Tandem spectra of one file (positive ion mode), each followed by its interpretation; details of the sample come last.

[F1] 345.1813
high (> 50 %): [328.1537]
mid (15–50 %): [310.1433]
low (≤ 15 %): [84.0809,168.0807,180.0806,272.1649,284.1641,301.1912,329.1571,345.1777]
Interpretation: Composition C19H25N2O4+; not identified further. Estimated probability 0.94. tR 198 s.
Possible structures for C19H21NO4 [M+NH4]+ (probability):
- Naloxone, C=CCN1CCC23c4c5ccc(O)c4OC2C(=O)CCC3(O)C1C5 0.06
- 6-(1-acetylindol-3-yl)-3,3,5,5-tetramethyloxane-2,4-dione, CC(=O)n1cc(C2OC(=O)C(C)(C)C(=O)C2(C)C)c2ccccc21 0.04
- something else 0.90
Peak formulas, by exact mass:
- 84.0809 C5H10N+
- 168.0807 C12H10N+
- 180.0806 C13H10N+
- 272.1649 C17H22NO2+ (loss of C2H3NO2)
- 284.1641 C18H22NO2+ (loss of CH3NO2)
- 301.1912 C18H25N2O2+ (loss of CO2)
- 310.1433 C19H20NO3+ (loss of H2O + NH3)
- 328.1537 C19H22NO4+ (loss of NH3)
- 345.1777 precursor

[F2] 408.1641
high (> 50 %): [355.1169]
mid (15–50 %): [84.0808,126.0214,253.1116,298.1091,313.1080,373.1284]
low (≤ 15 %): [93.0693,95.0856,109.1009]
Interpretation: Composition C20H26NO8+; not identified further. Estimated probability 0.92. tR 217 s.
Peak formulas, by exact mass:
- 93.0693 C7H9+
- 95.0856 C7H11+
- 109.1009 C8H13+
- 313.1080 C18H17O5+ (loss of C2H9NO3)
- 355.1169 C20H19O6+ (loss of 2 H2O + NH3)
- 373.1284 C20H21O7+ (loss of H2O + NH3)

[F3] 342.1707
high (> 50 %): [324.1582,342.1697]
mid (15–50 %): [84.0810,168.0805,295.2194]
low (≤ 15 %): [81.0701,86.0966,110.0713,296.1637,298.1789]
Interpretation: Composition C20H24NO4+; not identified further. Estimated probability 0.99. tR 214 s.
Peak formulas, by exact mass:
- 81.0701 C6H9+
- 84.0810 C5H10N+
- 86.0966 C5H12N+
- 168.0805 C12H10N+
- 296.1637 C19H22NO2+ (loss of CH2O2)
- 298.1789 C19H24NO2+ (loss of CO2)
- 324.1582 C20H22NO3+ (loss of H2O)
- 342.1697 precursor

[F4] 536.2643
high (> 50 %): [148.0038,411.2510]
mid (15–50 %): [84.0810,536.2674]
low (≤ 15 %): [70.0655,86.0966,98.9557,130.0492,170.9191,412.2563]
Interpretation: Likely formula C26H43NO7S ([M+Na]+, ion C26H43NNaO7S+). Estimated probability 0.93. tR 212 s.
Possible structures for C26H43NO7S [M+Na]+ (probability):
- 7-oxo-taurodeoxycholate, CC(CCC(=O)NCCS(=O)(=O)O)C1CCC2C3C(=O)CC4CC(O)CCC4(C)C3CC(O)C12C 0.10
- something else 0.90
Peak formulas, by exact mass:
- 70.0655 C4H8N+
- 84.0810 C5H10N+
- 86.0966 C5H12N+
- 130.0492 C5H8NO3+
- 411.2510 C24H36NaO4+
- 536.2674 precursor

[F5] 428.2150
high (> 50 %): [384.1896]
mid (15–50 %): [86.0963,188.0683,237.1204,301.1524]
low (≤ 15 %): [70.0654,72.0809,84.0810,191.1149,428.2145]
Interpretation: Likely formula C21H31N3O5 ([M+Na]+, ion C21H31N3NaO5+). Another ion of the same compound would help confirm this. Estimated probability 0.90. tR 212 s.
Peak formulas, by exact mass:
- 70.0654 C4H8N+
- 72.0809 C4H10N+
- 84.0810 C5H10N+
- 86.0963 C5H12N+
- 188.0683 C9H11NNaO2+
- 191.1149 C9H16N2NaO+
- 237.1204 C10H18N2NaO3+
- 301.1524 C15H22N2NaO3+
- 384.1896 C19H27N3NaO4+ (loss of C2H4O)
- 428.2145 precursor

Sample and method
Sample origin: Mus musculus
Instrument: Q Exactive
Study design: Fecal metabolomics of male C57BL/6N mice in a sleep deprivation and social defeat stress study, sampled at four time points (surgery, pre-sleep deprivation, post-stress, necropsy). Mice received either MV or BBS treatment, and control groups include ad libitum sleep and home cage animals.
Latitude and longitude as deposited: 42.06 N, 87.67 W
Treatment: BBS (control)
Method: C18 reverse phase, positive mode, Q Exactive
Extract: methanol-water (1:1)
Strain: C57BL/6N
Time: necropsy
Material: stool
Sleep: ad libitum
Title: ONR Primary - Stool
MassIVE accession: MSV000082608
